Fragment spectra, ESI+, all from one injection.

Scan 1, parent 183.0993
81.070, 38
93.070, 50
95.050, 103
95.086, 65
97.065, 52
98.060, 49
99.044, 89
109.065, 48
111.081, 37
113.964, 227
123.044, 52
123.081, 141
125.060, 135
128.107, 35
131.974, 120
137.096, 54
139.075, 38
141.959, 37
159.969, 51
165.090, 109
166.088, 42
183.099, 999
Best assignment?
Precursor ion composition C6H11N6O+; no structure assigned. Elutes at 1.1 min.

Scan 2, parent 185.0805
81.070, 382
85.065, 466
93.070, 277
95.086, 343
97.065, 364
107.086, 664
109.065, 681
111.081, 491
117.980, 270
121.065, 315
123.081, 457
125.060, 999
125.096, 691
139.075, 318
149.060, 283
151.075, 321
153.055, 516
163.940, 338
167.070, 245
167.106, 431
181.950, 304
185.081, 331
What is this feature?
Ion C9H13O4+, likely [M+H]+ of C9H12O4; structure open. (p = 0.82). Elutes at 1.1 min.
Peak assignments: m/z 185.081 C9H13O4+ (precursor) | m/z 167.070 C9H11O3+ loss of H2O | m/z 153.055 C8H9O3+ loss of CH4O | m/z 149.060 C9H9O2+ loss of 2 H2O | m/z 139.075 C8H11O2+ loss of CH2O2 | m/z 125.060 C7H9O2+ loss of C2H4O2 | m/z 121.065 C8H9O+ loss of CH2O2 + H2O | m/z 111.081 C7H11O+ loss of C2H2O3 | m/z 109.065 C7H9O+ loss of C2H4O3 | m/z 107.086 C8H11+ loss of CH2O4 | m/z 97.065 C6H9O+ loss of C3H4O3 | m/z 95.086 C7H11+ loss of C2H2O4 | m/z 93.070 C7H9+ loss of C2H4O4 | m/z 85.065 C5H9O+ | m/z 81.070 C6H9+

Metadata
Source given for the study: drinking fountain
MS platform: Q Exactive
Preparation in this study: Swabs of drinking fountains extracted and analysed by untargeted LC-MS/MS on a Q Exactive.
Setting: public drinking fountain
Material: drinking fountain swab
Project: Wide MS Course Human Habitat Group 5
